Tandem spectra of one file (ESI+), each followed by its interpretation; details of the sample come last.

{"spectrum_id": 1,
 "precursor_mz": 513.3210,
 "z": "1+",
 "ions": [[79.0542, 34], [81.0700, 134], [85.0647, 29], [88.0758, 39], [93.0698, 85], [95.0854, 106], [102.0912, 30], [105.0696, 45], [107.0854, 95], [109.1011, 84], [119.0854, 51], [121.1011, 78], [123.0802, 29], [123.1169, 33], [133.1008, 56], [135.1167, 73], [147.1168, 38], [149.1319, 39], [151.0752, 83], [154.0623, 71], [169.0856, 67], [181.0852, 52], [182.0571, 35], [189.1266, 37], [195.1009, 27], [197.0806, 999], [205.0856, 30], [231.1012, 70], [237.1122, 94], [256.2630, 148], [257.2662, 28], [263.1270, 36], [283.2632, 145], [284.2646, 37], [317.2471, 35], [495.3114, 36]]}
Tentative composition C31H45O6+. Another ion of the same compound would help confirm this. Confidence 0.74. It comes off at 550 s.
Peaks: 81.0700: C6H9+; 93.0698: C7H9+; 95.0854: C7H11+; 105.0696: C8H9+; 107.0854: C8H11+; 109.1011: C8H13+; 119.0854: C9H11+; 151.0752: C9H11O2+; 169.0856: C9H13O3+; 181.0852: C10H13O3+; 197.0806: C10H13O4+; 231.1012: C14H15O3+; 237.1122: C13H17O4+; 283.2632: C18H35O2+

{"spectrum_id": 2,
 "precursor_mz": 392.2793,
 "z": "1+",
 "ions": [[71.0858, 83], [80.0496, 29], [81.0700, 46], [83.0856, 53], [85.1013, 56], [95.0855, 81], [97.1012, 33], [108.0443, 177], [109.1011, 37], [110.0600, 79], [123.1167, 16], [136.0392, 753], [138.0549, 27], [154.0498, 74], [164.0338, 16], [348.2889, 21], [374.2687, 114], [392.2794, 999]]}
The ion is C23H38NO4+. Confidence 1.00. It comes off at 554 s.
Peaks: 71.0858: C5H11+; 81.0700: C6H9+; 83.0856: C6H11+; 85.1013: C6H13+; 95.0855: C7H11+; 97.1012: C7H13+; 108.0443: C6H6NO+; 109.1011: C8H13+; 110.0600: C6H8NO+; 136.0392: C7H6NO2+; 154.0498: C7H8NO3+; 374.2687: C23H36NO3+ loss of H2O; 392.2794: C23H38NO4+ (precursor)

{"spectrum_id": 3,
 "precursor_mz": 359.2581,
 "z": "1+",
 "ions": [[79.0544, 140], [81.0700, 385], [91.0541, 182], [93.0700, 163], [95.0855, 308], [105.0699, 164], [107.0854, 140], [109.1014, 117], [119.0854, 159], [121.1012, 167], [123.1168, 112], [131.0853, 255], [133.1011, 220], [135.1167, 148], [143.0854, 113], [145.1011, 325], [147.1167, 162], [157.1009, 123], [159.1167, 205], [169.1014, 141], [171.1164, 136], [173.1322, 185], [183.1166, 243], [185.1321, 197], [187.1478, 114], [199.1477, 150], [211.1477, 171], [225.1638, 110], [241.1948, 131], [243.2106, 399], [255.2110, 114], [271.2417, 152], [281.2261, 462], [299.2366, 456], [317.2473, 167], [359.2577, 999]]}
The ion is C23H35O3+. Confidence 1.00. It comes off at 555 s.
Peaks: 79.0544: C6H7+; 81.0700: C6H9+; 91.0541: C7H7+; 93.0700: C7H9+; 95.0855: C7H11+; 105.0699: C8H9+; 107.0854: C8H11+; 109.1014: C8H13+; 119.0854: C9H11+; 131.0853: C10H11+; 143.0854: C11H11+; 145.1011: C11H13+; 147.1167: C11H15+; 157.1009: C12H13+; 159.1167: C12H15+; 169.1014: C13H13+ loss of C10H22O3; 171.1164: C13H15+ loss of C10H20O3; 173.1322: C13H17+ loss of C10H18O3; 183.1166: C14H15+ loss of C9H20O3; 185.1321: C14H17+ loss of C9H18O3; 187.1478: C14H19+ loss of C9H16O3; 199.1477: C15H19+ loss of C8H16O3; 211.1477: C16H19+ loss of C7H16O3; 225.1638: C17H21+ loss of C6H14O3; 241.1948: C18H25+ loss of C5H10O3; 243.2106: C18H27+ loss of C5H8O3; 255.2110: C19H27+ loss of C4H8O3; 271.2417: C20H31+ loss of C3H4O3; 281.2261: C21H29+ loss of C2H6O3; 299.2366: C21H31O+ loss of C2H4O2; 317.2473: C21H33O2+ loss of C2H2O; 359.2577: C23H35O3+ (precursor)

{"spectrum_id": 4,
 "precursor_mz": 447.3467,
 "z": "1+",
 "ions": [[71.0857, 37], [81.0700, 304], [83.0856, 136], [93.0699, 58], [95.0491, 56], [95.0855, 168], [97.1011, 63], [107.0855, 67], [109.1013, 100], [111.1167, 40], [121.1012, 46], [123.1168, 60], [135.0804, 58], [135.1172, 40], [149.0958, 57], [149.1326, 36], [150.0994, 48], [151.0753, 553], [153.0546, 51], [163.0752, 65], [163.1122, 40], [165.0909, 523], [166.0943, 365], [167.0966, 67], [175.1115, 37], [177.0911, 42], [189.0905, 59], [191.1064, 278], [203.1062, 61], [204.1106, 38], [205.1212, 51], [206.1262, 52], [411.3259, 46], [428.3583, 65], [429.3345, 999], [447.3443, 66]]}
The ion is C28H47O4+. Confidence 1.00. It comes off at 558 s.
Peaks: 81.0700: C6H9+; 83.0856: C6H11+; 93.0699: C7H9+; 95.0491: C6H7O+; 95.0855: C7H11+; 97.1011: C7H13+; 107.0855: C8H11+; 109.1013: C8H13+; 111.1167: C8H15+; 135.0804: C9H11O+; 149.0958: C10H13O+; 151.0753: C9H11O2+; 153.0546: C8H9O3+; 163.0752: C10H11O2+; 165.0909: C10H13O2+; 177.0911: C11H13O2+; 189.0905: C12H13O2+; 191.1064: C12H15O2+; 203.1062: C13H15O2+; 205.1212: C13H17O2+; 411.3259: C28H43O2+ loss of 2 H2O; 429.3345: C28H45O3+ loss of H2O; 447.3443: C28H47O4+ (precursor)

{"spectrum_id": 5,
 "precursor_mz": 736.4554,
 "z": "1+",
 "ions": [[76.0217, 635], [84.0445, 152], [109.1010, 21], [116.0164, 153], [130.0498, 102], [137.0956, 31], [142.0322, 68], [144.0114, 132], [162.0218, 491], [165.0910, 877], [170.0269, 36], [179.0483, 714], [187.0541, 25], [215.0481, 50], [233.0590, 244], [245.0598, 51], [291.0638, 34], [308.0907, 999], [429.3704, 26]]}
The ion is C39H66N3O8S+. Confidence 0.96. It comes off at 562 s.
Peaks: 76.0217: C2H6NS+; 84.0445: C4H6NO+; 116.0164: C4H6NOS+; 130.0498: C5H8NO3+; 142.0322: C6H8NOS+; 144.0114: C5H6NO2S+; 162.0218: C5H8NO3S+; 165.0910: C10H13O2+

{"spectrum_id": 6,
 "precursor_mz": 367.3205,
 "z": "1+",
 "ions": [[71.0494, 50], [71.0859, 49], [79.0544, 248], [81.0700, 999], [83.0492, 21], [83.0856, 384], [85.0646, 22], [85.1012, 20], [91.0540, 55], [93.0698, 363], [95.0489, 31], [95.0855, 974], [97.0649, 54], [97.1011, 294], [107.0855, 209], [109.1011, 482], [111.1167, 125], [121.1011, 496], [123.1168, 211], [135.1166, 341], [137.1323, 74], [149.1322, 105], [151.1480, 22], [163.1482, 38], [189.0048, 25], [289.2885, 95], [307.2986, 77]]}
The ion is C23H43O3+. Confidence 0.99. It comes off at 562 s.
Peaks: 71.0494: C4H7O+; 71.0859: C5H11+; 79.0544: C6H7+; 81.0700: C6H9+; 83.0856: C6H11+; 91.0540: C7H7+; 93.0698: C7H9+; 95.0855: C7H11+; 97.0649: C6H9O+; 97.1011: C7H13+; 107.0855: C8H11+; 109.1011: C8H13+; 111.1167: C8H15+; 137.1323: C10H17+; 149.1322: C11H17+; 289.2885: C21H37+ loss of C2H6O3; 307.2986: C21H39O+ loss of C2H4O2

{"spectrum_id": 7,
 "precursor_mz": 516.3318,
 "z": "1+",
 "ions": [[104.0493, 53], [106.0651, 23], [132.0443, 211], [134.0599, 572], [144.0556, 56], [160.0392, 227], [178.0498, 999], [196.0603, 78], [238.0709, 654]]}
Precursor ion composition C30H46NO6+; no structure assigned. It comes off at 563 s.
Peaks: 104.0493: C7H6N+; 132.0443: C8H6NO+; 134.0599: C8H8NO+; 160.0392: C9H6NO2+; 178.0498: C9H8NO3+; 196.0603: C9H10NO4+; 238.0709: C11H12NO5+

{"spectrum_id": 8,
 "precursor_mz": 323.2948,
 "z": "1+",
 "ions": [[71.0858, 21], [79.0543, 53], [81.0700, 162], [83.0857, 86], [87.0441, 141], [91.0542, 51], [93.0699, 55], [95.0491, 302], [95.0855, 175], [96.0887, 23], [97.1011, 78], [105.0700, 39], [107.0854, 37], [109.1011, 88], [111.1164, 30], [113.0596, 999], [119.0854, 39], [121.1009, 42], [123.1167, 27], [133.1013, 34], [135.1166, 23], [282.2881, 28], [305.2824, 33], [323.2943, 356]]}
Tentative composition C21H39O2+. Confidence 0.81. It comes off at 564 s.
Peaks: 79.0543: C6H7+; 81.0700: C6H9+; 83.0857: C6H11+; 87.0441: C4H7O2+; 91.0542: C7H7+; 93.0699: C7H9+; 95.0491: C6H7O+; 95.0855: C7H11+; 97.1011: C7H13+; 109.1011: C8H13+; 113.0596: C6H9O2+; 323.2943: C21H39O2+ (precursor)

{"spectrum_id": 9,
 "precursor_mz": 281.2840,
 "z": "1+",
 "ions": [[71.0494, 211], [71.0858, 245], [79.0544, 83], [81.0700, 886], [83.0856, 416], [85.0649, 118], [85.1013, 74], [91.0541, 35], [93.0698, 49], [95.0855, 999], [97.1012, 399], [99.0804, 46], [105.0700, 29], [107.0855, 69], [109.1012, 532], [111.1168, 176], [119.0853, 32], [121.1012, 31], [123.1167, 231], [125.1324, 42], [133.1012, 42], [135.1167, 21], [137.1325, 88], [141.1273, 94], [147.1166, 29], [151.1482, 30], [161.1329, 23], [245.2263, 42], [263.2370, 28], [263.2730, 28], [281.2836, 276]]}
Tentative composition C19H37O+. Confidence 0.89. It comes off at 564 s.
Peaks: 71.0494: C4H7O+; 71.0858: C5H11+; 79.0544: C6H7+; 81.0700: C6H9+; 83.0856: C6H11+ loss of C13H26O; 85.0649: C5H9O+ loss of C14H28; 85.1013: C6H13+ loss of C13H24O; 93.0698: C7H9+ loss of C12H28O; 95.0855: C7H11+ loss of C12H26O; 97.1012: C7H13+ loss of C12H24O; 99.0804: C6H11O+ loss of C13H26; 107.0855: C8H11+ loss of C11H26O; 109.1012: C8H13+ loss of C11H24O; 111.1168: C8H15+ loss of C11H22O; 125.1324: C9H17+ loss of C10H20O; 137.1325: C10H17+ loss of C9H20O; 141.1273: C9H17O+ loss of C10H20; 281.2836: C19H37O+ (precursor)

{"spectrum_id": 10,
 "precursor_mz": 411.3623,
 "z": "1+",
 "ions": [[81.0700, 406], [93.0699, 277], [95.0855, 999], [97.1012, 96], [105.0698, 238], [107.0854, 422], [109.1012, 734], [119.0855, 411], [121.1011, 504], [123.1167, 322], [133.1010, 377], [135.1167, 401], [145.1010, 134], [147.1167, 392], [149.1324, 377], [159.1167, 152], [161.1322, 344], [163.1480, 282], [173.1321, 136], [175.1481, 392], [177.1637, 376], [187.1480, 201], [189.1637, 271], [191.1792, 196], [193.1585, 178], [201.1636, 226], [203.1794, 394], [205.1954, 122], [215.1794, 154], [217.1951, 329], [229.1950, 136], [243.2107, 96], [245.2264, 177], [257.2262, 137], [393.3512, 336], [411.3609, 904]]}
Level 3: related to the [M+H-H2O]+ ion of Beta-Boswellic acid, CC1CCC2(C)CCC3(C)C(=CCC4C5(C)CCC(O)C(C)(C(=O)O)C5CCC43C)C2C1C, with -CO (-27.9949 Da). That gives C29H47O+. The formula is firmer than the structure. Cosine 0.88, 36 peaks. It comes off at 566 s.
Peaks: 81.0700: C6H9+; 93.0699: C7H9+; 95.0855: C7H11+; 105.0698: C8H9+; 107.0854: C8H11+; 109.1012: C8H13+; 119.0855: C9H11+; 145.1010: C11H13+; 147.1167: C11H15+; 149.1324: C11H17+; 159.1167: C12H15+; 161.1322: C12H17+; 163.1480: C12H19+; 173.1321: C13H17+; 175.1481: C13H19+; 177.1637: C13H21+; 187.1480: C14H19+; 189.1637: C14H21+; 191.1792: C14H23+; 193.1585: C13H21O+; 201.1636: C15H21+; 203.1794: C15H23+; 205.1954: C15H25+; 215.1794: C16H23+ loss of C13H24O; 217.1951: C16H25+ loss of C13H22O; 245.2264: C18H29+ loss of C11H18O; 411.3609: C29H47O+ (precursor)

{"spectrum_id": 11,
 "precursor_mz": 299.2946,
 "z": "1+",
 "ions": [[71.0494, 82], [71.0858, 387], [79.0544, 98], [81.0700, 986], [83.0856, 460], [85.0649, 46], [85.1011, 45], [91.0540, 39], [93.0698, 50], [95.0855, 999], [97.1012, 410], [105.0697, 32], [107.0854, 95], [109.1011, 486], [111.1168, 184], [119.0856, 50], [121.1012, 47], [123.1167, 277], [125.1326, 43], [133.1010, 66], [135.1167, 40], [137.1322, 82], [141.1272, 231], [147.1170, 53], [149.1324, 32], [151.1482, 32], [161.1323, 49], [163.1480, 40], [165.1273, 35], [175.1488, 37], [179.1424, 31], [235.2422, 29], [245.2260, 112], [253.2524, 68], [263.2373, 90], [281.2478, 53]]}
C19H39O2+; most likely C19H38O2 as [M+H]+. No structure assigned. Confidence 0.81. It comes off at 566 s.
Peaks: 71.0494: C4H7O+; 71.0858: C5H11+; 79.0544: C6H7+; 81.0700: C6H9+; 83.0856: C6H11+; 85.0649: C5H9O+; 85.1011: C6H13+; 93.0698: C7H9+; 95.0855: C7H11+; 97.1012: C7H13+; 107.0854: C8H11+ loss of C11H28O2; 109.1011: C8H13+ loss of C11H26O2; 111.1168: C8H15+ loss of C11H24O2; 125.1326: C9H17+ loss of C10H22O2; 137.1322: C10H17+ loss of C9H22O2; 141.1272: C9H17O+ loss of C10H22O; 163.1480: C12H19+ loss of C7H20O2; 253.2524: C17H33O+ loss of C2H6O
Ranked candidates for C19H38O2 [M+H]+: 0.07 nonadec-10-ene-1,2-diol, CCCCCCCCC=CCCCCCCCC(O)CO; 0.05 10-hydroxynonadecan-2-one, CCCCCCCCCC(O)CCCCCCCC(C)=O; 0.88 other

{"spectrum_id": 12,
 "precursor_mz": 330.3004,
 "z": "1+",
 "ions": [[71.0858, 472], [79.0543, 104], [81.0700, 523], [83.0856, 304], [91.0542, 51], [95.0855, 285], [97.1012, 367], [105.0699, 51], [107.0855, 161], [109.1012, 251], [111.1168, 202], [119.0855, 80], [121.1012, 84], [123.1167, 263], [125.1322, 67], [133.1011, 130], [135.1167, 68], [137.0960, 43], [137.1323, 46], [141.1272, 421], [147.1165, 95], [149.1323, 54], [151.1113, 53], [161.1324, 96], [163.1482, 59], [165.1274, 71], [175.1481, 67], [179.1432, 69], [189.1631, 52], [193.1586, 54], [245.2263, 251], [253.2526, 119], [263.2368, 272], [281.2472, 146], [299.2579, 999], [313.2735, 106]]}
The ion is C19H40NO3+. Confidence 1.00. It comes off at 566 s.
Peaks: 71.0858: C5H11+; 79.0543: C6H7+; 81.0700: C6H9+; 83.0856: C6H11+; 91.0542: C7H7+; 95.0855: C7H11+; 97.1012: C7H13+; 105.0699: C8H9+; 107.0855: C8H11+; 109.1012: C8H13+; 111.1168: C8H15+; 119.0855: C9H11+; 125.1322: C9H17+; 137.0960: C9H13O+ loss of C10H27NO2; 137.1323: C10H17+ loss of C9H23NO3; 141.1272: C9H17O+ loss of C10H23NO2; 147.1165: C11H15+ loss of C8H25NO3; 149.1323: C11H17+ loss of C8H23NO3; 151.1113: C10H15O+ loss of C9H25NO2; 161.1324: C12H17+ loss of C7H23NO3; 163.1482: C12H19+ loss of C7H21NO3; 165.1274: C11H17O+ loss of C8H23NO2; 175.1481: C13H19+ loss of C6H21NO3; 179.1432: C12H19O+ loss of C7H21NO2; 245.2263: C18H29+ loss of CH11NO3; 253.2526: C17H33O+ loss of C2H7NO2; 263.2368: C18H31O+ loss of CH9NO2; 281.2472: C18H33O2+ loss of CH7NO; 299.2579: C18H35O3+ loss of CH5N; 313.2735: C19H37O3+ loss of NH3

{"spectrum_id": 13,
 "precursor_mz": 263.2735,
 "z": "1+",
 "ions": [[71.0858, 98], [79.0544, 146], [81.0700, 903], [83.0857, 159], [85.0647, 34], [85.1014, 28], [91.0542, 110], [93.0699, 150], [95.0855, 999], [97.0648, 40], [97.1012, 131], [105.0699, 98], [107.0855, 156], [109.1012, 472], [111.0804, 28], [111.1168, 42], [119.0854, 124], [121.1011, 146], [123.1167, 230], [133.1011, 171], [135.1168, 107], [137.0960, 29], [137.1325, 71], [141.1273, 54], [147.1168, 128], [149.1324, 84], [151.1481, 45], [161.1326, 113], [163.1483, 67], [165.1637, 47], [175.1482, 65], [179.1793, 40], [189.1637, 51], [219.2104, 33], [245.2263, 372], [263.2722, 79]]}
The ion is C19H35+. Confidence 0.99. It comes off at 567 s.
Peaks: 71.0858: C5H11+ loss of C14H24; 79.0544: C6H7+ loss of C13H28; 81.0700: C6H9+ loss of C13H26; 83.0857: C6H11+ loss of C13H24; 93.0699: C7H9+ loss of C12H26; 95.0855: C7H11+ loss of C12H24; 97.1012: C7H13+ loss of C12H22; 107.0855: C8H11+ loss of C11H24; 109.1012: C8H13+ loss of C11H22; 111.1168: C8H15+ loss of C11H20; 137.1325: C10H17+ loss of C9H18; 149.1324: C11H17+ loss of C8H18; 151.1481: C11H19+ loss of C8H16; 163.1483: C12H19+ loss of C7H16; 165.1637: C12H21+ loss of C7H14; 179.1793: C13H23+ loss of C6H12; 263.2722: C19H35+ (precursor)

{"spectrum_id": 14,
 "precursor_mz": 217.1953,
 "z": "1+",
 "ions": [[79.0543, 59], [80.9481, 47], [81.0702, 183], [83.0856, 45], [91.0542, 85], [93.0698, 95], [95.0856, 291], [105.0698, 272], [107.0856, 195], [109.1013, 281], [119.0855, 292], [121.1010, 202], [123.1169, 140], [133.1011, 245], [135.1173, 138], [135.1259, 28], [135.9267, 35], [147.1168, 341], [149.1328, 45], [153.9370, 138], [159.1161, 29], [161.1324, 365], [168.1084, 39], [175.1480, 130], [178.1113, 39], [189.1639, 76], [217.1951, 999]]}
The ion is C16H25+. Confidence 1.00. It comes off at 568 s.
Peaks: 79.0543: C6H7+ loss of C10H18; 81.0702: C6H9+ loss of C10H16; 83.0856: C6H11+ loss of C10H14; 91.0542: C7H7+ loss of C9H18; 93.0698: C7H9+ loss of C9H16; 95.0856: C7H11+ loss of C9H14; 105.0698: C8H9+ loss of C8H16; 107.0856: C8H11+ loss of C8H14; 109.1013: C8H13+ loss of C8H12; 119.0855: C9H11+ loss of C7H14; 147.1168: C11H15+ loss of C5H10; 149.1328: C11H17+ loss of C5H8; 159.1161: C12H15+ loss of C4H10; 161.1324: C12H17+ loss of C4H8; 175.1480: C13H19+ loss of C3H6; 189.1639: C14H21+ loss of C2H4; 217.1951: C16H25+ (precursor)

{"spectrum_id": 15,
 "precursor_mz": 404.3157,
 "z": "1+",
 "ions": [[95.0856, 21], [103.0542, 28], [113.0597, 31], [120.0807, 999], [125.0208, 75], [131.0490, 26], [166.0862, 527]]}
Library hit: Phe-C16:0; C25H41NO3; [M+H]+; CCCCCCCCCCCCCCCC(=O)NC(Cc1ccccc1)C(=O)O. The isomer FA 16:0 amide of phenylalanine fits about as well. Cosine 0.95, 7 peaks. It comes off at 569 s.
Peaks: 95.0856: C7H11+; 103.0542: C8H7+; 120.0807: C8H10N+; 131.0490: C9H7O+; 166.0862: C9H12NO2+

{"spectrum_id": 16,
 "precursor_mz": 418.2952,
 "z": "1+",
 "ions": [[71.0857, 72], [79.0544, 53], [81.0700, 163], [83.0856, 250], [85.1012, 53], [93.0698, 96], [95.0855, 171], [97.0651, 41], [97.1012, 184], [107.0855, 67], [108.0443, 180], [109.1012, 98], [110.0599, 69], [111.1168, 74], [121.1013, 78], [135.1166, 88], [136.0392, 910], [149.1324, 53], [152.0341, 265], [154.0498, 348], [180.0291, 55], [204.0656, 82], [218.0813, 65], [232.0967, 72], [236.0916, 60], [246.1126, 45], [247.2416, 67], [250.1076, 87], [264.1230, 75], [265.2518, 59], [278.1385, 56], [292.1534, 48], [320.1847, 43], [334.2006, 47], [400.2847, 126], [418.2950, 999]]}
The ion is C25H40NO4+. Class: Benzene and substituted derivatives. Confidence 1.00. It comes off at 572 s.
Peaks: 71.0857: C5H11+; 79.0544: C6H7+; 81.0700: C6H9+; 83.0856: C6H11+; 85.1012: C6H13+; 93.0698: C7H9+; 95.0855: C7H11+; 97.0651: C6H9O+; 97.1012: C7H13+; 107.0855: C8H11+; 108.0443: C6H6NO+; 109.1012: C8H13+; 110.0599: C6H8NO+; 111.1168: C8H15+; 136.0392: C7H6NO2+; 149.1324: C11H17+; 152.0341: C7H6NO3+; 154.0498: C7H8NO3+; 180.0291: C8H6NO4+; 204.0656: C11H10NO3+; 218.0813: C12H12NO3+; 232.0967: C13H14NO3+ loss of C12H26O; 236.0916: C12H14NO4+ loss of C13H26; 246.1126: C14H16NO3+ loss of C11H24O; 247.2416: C18H31+ loss of C7H9NO4; 250.1076: C13H16NO4+ loss of C12H24; 264.1230: C14H18NO4+ loss of C11H22; 265.2518: C18H33O+ loss of C7H7NO3; 278.1385: C15H20NO4+ loss of C10H20; 292.1534: C16H22NO4+ loss of C9H18; 320.1847: C18H26NO4+ loss of C7H14; 334.2006: C19H28NO4+ loss of C6H12; 400.2847: C25H38NO3+ loss of H2O; 418.2950: C25H40NO4+ (precursor)

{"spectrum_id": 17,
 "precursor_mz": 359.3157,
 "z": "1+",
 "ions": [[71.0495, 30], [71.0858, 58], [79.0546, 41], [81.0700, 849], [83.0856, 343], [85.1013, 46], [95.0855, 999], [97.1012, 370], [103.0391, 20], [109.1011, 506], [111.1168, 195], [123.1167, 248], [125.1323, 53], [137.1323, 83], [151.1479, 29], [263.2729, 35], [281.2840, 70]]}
C21H43O4+; most likely C21H42O4 as [M+H]+. No structure assigned. Class: Fatty Acyls. Confidence 0.98. It comes off at 572 s.
Peaks: 71.0858: C5H11+; 79.0546: C6H7+; 81.0700: C6H9+; 83.0856: C6H11+; 85.1013: C6H13+; 95.0855: C7H11+; 97.1012: C7H13+; 109.1011: C8H13+; 111.1168: C8H15+; 125.1323: C9H17+; 137.1323: C10H17+; 281.2840: C19H37O+ loss of C2H6O3
Ranked candidates for C21H42O4 [M+H]+: 0.15 CCCCCCCCCCCCCCCC(O)CC(O)COC(C)=O (in silico); 0.85 other

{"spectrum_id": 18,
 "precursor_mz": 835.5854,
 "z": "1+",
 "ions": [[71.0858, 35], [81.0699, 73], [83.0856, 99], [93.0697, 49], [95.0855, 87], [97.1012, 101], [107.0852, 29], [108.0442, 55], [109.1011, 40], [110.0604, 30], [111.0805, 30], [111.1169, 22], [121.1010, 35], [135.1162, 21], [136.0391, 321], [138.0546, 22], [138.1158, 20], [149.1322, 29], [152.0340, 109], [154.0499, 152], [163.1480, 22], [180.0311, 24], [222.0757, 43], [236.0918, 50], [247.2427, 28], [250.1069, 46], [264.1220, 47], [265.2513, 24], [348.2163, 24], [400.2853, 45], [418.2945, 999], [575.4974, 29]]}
The ion is C50H79N2O8+. Confidence 0.99. It comes off at 573 s.
Peaks: 81.0699: C6H9+; 83.0856: C6H11+; 93.0697: C7H9+; 95.0855: C7H11+; 97.1012: C7H13+; 108.0442: C6H6NO+; 109.1011: C8H13+; 136.0391: C7H6NO2+; 152.0340: C7H6NO3+; 154.0499: C7H8NO3+; 222.0757: C11H12NO4+; 236.0918: C12H14NO4+; 250.1069: C13H16NO4+; 264.1220: C14H18NO4+; 400.2853: C25H38NO3+; 418.2945: C25H40NO4+

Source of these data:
Listed for the study as a whole: Homo sapiens, Solanum lycopersicum
Mass spectrometer: Q Exactive
Sample metadata: material: mixture of extracts; extract: 70/30 methanol/water, SPE; method: C18-RTshift chromatography, positive mode, Q Exactive; group: mixture percent fecal 1_fecal 2_tomato_serum: 75_0_0_25
Data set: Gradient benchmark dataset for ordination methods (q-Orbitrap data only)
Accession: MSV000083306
